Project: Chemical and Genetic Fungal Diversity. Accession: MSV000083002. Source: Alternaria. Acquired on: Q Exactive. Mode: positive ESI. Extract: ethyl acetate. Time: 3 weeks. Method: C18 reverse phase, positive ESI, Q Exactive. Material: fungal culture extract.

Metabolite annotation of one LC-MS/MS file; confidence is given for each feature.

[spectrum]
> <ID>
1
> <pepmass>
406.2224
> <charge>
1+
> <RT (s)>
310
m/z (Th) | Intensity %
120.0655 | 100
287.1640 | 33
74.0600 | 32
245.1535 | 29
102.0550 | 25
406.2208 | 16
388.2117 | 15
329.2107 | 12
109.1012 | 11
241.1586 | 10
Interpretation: C22H32NO6+; most likely C22H31NO6 as [M+H]+. No structure assigned. Class: Carboxylic acids and derivatives. Estimated probability 0.78.

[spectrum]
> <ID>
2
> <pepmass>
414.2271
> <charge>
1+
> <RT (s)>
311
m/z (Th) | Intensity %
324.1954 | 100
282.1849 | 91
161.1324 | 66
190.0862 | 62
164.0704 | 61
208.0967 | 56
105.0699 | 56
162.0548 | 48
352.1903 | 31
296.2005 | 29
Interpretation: Ion formula C24H32NO5+; adduct and structure open. Estimated probability 0.99.

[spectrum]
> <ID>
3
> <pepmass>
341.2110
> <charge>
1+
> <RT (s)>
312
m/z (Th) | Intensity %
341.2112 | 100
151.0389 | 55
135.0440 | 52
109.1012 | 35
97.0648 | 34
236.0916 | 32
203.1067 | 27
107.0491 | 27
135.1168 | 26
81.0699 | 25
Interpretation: Ion formula C22H29O3+; adduct and structure open. Estimated probability 1.00.

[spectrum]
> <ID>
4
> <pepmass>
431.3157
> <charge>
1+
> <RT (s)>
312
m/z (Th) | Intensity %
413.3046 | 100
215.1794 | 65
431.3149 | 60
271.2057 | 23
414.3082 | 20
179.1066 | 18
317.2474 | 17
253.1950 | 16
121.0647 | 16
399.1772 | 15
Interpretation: Ion formula C27H43O4+; adduct and structure open. Estimated probability 1.00.

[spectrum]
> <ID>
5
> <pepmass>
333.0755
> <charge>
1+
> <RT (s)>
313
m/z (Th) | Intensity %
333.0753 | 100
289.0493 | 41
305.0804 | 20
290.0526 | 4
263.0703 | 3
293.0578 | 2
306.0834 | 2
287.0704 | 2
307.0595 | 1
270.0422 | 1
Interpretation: Ion formula C20H13O5+; adduct and structure open. Estimated probability 0.98.
Candidates for C20H12O5 [M+H]+, with the chance of each: 1,4,9-trihydroxy-1,2-dihydroperylene-3,10-dione, O=c1ccc2c3c(c4ccc(O)c5c(=O)ccc2c45)C(O)CC(O)=c13 (0.16) | not listed (0.84)

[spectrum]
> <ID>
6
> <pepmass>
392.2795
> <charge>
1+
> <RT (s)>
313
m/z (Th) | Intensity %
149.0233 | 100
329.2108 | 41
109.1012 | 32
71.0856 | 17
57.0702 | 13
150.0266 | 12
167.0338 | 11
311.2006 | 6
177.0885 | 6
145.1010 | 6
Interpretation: C23H38NO4+; most likely C23H34O4 as [M+NH4]+. No structure assigned. Estimated probability 0.98.

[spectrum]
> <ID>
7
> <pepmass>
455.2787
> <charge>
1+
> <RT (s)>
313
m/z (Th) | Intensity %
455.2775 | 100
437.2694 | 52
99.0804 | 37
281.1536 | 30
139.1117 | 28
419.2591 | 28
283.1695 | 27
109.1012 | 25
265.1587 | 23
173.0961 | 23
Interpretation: Ion formula C28H39O5+; adduct and structure open. Estimated probability 0.98.

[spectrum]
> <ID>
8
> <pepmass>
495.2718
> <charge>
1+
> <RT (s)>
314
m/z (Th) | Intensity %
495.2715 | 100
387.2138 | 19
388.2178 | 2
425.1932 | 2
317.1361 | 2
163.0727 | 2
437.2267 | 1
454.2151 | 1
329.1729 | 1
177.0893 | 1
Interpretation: C28H40NaO6+; most likely C28H40O6 as [M+Na]+. No structure assigned. Estimated probability 0.95.

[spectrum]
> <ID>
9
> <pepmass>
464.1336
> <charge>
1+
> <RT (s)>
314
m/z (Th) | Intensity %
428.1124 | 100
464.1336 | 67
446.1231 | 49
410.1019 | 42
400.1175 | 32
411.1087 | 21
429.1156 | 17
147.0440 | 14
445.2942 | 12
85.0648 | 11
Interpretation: Ion formula C25H22NO8+; adduct and structure open. Estimated probability 0.99.

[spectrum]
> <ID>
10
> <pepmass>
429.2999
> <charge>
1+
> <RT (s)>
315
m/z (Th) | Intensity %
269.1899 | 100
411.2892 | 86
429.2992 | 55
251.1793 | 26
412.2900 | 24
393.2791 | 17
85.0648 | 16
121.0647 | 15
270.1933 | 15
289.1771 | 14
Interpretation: Ion formula C27H41O4+; adduct and structure open. Estimated probability 1.00.

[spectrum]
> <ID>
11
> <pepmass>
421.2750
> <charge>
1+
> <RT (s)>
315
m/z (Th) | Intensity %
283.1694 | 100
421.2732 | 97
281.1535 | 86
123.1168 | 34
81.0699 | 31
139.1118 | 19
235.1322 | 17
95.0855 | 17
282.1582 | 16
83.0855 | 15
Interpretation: Ion formula C28H37O3+; adduct and structure open. Possibly formed in the source. Estimated probability 0.92.

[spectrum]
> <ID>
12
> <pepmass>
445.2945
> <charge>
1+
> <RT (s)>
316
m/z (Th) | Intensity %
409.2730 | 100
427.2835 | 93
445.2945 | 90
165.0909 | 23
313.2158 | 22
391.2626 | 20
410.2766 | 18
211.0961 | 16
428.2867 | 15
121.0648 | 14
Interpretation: Ion formula C27H41O5+; adduct and structure open. Estimated probability 1.00.

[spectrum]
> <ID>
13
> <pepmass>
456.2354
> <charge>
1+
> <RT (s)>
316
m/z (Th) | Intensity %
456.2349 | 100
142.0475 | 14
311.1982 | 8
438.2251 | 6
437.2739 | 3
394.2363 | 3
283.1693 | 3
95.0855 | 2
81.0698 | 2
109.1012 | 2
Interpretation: C24H35NNaO6+; most likely C24H35NO6 as [M+Na]+. No structure assigned. Estimated probability 0.97.

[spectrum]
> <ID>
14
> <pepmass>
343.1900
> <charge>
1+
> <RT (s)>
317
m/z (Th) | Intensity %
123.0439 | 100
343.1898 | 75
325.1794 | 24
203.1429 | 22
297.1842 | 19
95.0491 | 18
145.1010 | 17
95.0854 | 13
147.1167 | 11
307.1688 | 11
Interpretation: Ion formula C21H27O4+; adduct and structure open. Class: Prenol lipids. Estimated probability 1.00.

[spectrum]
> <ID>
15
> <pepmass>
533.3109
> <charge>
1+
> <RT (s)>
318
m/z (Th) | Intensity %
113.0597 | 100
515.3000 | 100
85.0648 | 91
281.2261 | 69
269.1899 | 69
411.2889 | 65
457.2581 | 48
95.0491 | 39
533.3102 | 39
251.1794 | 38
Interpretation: Ion formula C30H45O8+; adduct and structure open. Estimated probability 0.99.

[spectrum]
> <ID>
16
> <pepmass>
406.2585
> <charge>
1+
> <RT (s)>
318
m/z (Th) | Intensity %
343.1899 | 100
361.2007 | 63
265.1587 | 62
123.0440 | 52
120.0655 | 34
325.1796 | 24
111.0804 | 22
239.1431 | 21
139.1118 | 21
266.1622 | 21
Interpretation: Ion formula C23H36NO5+; adduct and structure open. Class: Prenol lipids. Estimated probability 0.99.

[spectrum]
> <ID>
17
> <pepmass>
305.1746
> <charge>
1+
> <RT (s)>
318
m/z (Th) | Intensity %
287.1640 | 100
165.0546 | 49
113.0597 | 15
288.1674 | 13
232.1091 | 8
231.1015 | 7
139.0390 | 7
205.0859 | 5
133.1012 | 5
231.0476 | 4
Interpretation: Ion formula C18H25O4+; adduct and structure open. Estimated probability 1.00.

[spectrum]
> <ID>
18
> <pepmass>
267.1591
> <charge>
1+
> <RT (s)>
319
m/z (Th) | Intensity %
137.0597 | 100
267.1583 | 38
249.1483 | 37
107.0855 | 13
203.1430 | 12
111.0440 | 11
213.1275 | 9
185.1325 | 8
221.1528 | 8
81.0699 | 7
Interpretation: Ion formula C15H23O4+; adduct and structure open. Estimated probability 1.00.

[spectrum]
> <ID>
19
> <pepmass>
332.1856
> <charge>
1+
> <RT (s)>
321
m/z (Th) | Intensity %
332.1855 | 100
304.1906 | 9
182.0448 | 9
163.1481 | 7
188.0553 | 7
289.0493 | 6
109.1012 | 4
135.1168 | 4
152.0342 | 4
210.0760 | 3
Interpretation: Ion formula C19H26NO4+; adduct and structure open. Estimated probability 1.00.

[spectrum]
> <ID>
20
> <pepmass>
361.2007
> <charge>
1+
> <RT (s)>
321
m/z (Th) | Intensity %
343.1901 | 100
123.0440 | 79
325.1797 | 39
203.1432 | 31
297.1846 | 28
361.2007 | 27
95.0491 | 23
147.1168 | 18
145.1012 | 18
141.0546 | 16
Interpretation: Ion formula C21H29O5+; adduct and structure open. Class: Prenol lipids. Estimated probability 1.00.

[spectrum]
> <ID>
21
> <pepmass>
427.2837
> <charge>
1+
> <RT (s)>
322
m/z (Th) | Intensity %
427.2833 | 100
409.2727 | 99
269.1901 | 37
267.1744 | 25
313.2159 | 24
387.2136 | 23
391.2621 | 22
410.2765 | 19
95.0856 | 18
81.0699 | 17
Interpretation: Ion formula C27H39O4+; adduct and structure open. Estimated probability 1.00.

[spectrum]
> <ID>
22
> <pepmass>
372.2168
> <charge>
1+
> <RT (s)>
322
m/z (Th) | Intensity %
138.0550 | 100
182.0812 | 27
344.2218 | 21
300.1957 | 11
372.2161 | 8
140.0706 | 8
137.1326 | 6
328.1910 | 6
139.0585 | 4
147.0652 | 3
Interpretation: Ion formula C22H30NO4+; adduct and structure open. Estimated probability 0.95.

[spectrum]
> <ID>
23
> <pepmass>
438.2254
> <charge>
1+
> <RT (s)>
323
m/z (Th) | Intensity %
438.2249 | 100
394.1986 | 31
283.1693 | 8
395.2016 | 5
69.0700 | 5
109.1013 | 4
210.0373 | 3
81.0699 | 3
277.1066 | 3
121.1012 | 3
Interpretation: C24H33NNaO5+; most likely C24H33NO5 as [M+Na]+. No structure assigned. Estimated probability 0.90.

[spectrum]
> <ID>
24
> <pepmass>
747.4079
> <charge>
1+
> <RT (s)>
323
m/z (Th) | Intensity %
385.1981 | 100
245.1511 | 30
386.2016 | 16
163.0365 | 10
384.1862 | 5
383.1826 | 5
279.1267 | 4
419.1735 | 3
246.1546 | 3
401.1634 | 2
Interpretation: Ion formula C42H60NaO10+; adduct and structure open. Class: Naphthopyrans. Estimated probability 0.97.

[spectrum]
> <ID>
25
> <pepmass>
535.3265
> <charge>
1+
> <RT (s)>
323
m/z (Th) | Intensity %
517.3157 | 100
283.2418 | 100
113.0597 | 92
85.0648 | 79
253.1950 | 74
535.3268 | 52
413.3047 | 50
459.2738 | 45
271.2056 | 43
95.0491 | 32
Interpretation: Ion formula C30H47O8+; adduct and structure open. Class: Steroids and steroid derivatives. Estimated probability 0.99.

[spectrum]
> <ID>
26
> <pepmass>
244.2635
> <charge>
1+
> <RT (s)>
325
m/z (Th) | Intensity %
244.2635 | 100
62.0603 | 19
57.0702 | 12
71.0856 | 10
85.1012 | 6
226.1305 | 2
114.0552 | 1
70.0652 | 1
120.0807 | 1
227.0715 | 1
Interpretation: C15H34NO+; most likely C15H33NO as [M+H]+. No structure assigned. Estimated probability 0.94.
Candidates for C15H33NO [M+H]+, with the chance of each: 2-(tridecan-2-ylamino)ethanol, CCCCCCCCCCCC(C)NCCO (0.15) | not listed (0.85)

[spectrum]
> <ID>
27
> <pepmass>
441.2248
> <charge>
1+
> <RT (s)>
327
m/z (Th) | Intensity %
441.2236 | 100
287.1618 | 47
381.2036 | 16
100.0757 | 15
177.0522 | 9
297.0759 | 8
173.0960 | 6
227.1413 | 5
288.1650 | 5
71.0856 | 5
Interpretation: C24H34NaO6+; most likely C24H34O6 as [M+Na]+. No structure assigned. Estimated probability 0.98.

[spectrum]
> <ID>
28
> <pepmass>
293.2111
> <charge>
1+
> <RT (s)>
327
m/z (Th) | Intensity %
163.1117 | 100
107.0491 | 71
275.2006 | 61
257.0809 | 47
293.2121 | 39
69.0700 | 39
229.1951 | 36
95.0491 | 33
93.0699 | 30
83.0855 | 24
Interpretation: Ion formula C18H29O3+; adduct and structure open. Estimated probability 1.00.

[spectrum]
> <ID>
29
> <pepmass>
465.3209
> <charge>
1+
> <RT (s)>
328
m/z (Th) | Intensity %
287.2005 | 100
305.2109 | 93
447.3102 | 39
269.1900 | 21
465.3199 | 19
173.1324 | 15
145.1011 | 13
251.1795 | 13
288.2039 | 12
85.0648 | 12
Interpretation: Ion formula C27H45O6+; adduct and structure open. Estimated probability 1.00.

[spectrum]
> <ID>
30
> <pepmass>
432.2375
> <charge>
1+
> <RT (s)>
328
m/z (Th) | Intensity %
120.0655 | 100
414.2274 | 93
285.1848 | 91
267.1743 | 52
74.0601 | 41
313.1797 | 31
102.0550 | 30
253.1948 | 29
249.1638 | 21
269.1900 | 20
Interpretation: Ion formula C24H34NO6+; adduct and structure open. Estimated probability 1.00.

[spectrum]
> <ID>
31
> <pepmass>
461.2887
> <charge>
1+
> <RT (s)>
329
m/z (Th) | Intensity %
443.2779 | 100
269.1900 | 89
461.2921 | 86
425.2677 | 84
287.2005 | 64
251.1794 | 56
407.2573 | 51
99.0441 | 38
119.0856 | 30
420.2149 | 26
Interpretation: Ion formula C27H41O6+; adduct and structure open. Estimated probability 1.00.

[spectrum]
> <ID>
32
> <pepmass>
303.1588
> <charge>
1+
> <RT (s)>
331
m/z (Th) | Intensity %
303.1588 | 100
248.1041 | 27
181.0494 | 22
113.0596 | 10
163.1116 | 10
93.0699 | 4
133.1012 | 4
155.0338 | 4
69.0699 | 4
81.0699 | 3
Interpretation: Ion formula C18H23O4+; adduct and structure open. Estimated probability 0.98.

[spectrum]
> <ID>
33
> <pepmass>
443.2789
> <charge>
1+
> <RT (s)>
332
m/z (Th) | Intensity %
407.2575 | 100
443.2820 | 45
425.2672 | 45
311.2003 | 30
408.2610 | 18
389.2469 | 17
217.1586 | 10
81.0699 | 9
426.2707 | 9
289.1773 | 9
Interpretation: Ion formula C27H39O5+; adduct and structure open. Estimated probability 1.00.

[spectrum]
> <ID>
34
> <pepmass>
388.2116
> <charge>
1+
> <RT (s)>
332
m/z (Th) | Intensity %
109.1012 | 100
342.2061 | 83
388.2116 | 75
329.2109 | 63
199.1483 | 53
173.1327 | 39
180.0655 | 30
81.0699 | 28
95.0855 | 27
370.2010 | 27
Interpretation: C22H30NO5+; most likely C22H29NO5 as [M+H]+. No structure assigned. Estimated probability 0.75.

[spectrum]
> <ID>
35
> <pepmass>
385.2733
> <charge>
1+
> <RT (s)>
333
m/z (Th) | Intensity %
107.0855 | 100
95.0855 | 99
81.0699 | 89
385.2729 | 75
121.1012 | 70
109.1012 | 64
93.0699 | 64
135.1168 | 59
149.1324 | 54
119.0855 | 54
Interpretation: Ion formula C25H37O3+; adduct and structure open. Estimated probability 1.00.

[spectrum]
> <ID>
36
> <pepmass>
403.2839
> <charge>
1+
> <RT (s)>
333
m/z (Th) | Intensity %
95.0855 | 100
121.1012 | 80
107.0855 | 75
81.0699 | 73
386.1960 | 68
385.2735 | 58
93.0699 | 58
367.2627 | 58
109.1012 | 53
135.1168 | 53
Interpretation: Ion formula C25H39O4+; adduct and structure open. Estimated probability 1.00.
Candidates for C25H38O4 [M+H]+, with the chance of each: terpestacin, CC1=CCC2(C)C(=O)C(O)=C(C(C)CO)C2CC=C(C)C(O)CCC(C)=CCC1 (0.50) | not listed (0.50)

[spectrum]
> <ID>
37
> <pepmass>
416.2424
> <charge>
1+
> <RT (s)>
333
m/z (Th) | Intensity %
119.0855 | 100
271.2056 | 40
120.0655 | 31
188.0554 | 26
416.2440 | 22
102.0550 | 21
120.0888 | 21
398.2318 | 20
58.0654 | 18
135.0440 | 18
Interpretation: C24H34NO5+; most likely C24H33NO5 as [M+H]+. No structure assigned. Estimated probability 0.90.

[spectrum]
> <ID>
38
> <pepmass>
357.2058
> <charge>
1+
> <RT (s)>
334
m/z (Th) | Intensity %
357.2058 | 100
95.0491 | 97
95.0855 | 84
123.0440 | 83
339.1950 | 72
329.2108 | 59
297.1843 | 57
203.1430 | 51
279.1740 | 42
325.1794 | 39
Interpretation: Ion formula C22H29O4+; adduct and structure open. Class: Prenol lipids. Estimated probability 1.00.
